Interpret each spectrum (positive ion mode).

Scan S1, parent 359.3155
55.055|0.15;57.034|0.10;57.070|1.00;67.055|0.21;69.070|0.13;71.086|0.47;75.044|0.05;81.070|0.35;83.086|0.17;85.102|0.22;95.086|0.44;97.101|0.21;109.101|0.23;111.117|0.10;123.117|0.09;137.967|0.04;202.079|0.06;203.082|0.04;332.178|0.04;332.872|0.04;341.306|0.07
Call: Lipid MG 18:0 (C21H42O4, [M+H]+), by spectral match. Retention 979 s.
Peak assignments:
  341.306 = C21H41O3+
  123.117 = C9H15+
  111.117 = C8H15+
  109.101 = C8H13+
  97.101 = C7H13+
  95.086 = C7H11+
  85.102 = C6H13+
  83.086 = C6H11+
  81.070 = C6H9+
  75.044 = C3H7O2+
  71.086 = C5H11+
  69.070 = C5H9+
  67.055 = C5H7+
  57.070 = C4H9+
  57.034 = C3H5O+
  55.055 = C4H7+

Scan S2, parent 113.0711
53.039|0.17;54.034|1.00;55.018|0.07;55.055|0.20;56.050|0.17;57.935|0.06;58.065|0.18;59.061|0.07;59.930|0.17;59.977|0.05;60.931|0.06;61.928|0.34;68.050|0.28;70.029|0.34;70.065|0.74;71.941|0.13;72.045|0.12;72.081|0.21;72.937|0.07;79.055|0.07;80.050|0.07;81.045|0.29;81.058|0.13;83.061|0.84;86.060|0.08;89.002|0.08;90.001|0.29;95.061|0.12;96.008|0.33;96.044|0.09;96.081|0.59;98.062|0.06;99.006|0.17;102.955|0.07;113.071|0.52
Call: Ion formula C5H9N2O+; adduct and structure open. Retention 1015 s.
Peak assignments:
  113.071 = C5H9N2O+ precursor
  96.044 = C5H6NO+
  95.061 = C5H7N2+
  86.060 = C4H8NO+
  83.061 = C4H7N2+
  81.045 = C4H5N2+
  72.045 = C3H6NO+
  70.065 = C4H8N+
  70.029 = C3H4NO+
  68.050 = C4H6N+
  59.061 = C2H7N2+
  58.065 = C3H8N+
  56.050 = C3H6N+
  55.055 = C4H7+
  55.018 = C3H3O+
  54.034 = C3H4N+
  53.039 = C4H5+

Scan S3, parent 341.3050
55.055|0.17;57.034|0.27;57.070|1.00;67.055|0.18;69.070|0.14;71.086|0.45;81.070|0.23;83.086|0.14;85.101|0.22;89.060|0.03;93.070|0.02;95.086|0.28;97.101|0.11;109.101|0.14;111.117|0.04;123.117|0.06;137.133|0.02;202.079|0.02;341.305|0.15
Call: Ion formula C21H41O3+; adduct and structure open. Class: Glycerolipids. Retention 972 s.
Peak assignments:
  341.305 = C21H41O3+ precursor
  123.117 = C9H15+
  111.117 = C8H15+
  109.101 = C8H13+
  97.101 = C7H13+
  95.086 = C7H11+
  85.101 = C6H13+
  83.086 = C6H11+
  81.070 = C6H9+
  71.086 = C5H11+
  69.070 = C5H9+
  67.055 = C5H7+
  57.070 = C4H9+
  57.034 = C3H5O+
  55.055 = C4H7+

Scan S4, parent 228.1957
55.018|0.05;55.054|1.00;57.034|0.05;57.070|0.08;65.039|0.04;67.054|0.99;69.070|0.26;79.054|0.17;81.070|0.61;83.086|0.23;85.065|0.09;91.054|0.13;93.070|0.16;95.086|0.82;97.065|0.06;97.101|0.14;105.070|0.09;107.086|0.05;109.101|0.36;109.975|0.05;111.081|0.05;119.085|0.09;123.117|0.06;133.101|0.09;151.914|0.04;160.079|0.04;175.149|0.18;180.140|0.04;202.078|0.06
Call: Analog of gabapentin (NCC1(CC(=O)O)CCCCC1); mass difference +56.0626, +C4H8. (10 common, 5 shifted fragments) So [M+H]+ of C13H25NO2. The scaffold is a hypothesis. Retention 981 s.
Peak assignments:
  175.149 = C13H19+
  133.101 = C10H13+
  123.117 = C9H15+
  119.085 = C9H11+
  111.081 = C7H11O+
  109.101 = C8H13+
  107.086 = C8H11+
  97.101 = C7H13+
  95.086 = C7H11+
  93.070 = C7H9+
  91.054 = C7H7+
  83.086 = C6H11+
  81.070 = C6H9+
  79.054 = C6H7+
  69.070 = C5H9+
  67.054 = C5H7+
  65.039 = C5H5+
  57.034 = C3H5O+
  55.054 = C4H7+
  55.018 = C3H3O+

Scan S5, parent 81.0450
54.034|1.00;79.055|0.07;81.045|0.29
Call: Ion formula C4H5N2+; adduct and structure open. May be an in-source fragment. Retention 995 s.
Peak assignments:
  81.045 = C4H5N2+ precursor
  54.034 = C3H4N+

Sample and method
Instrument: Orbitrap Fusion Lumos
Study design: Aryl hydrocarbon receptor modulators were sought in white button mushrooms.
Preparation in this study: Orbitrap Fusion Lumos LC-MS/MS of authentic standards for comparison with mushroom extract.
Sample: run type: standard; material: 2-mercaptobenzothiazole
Title: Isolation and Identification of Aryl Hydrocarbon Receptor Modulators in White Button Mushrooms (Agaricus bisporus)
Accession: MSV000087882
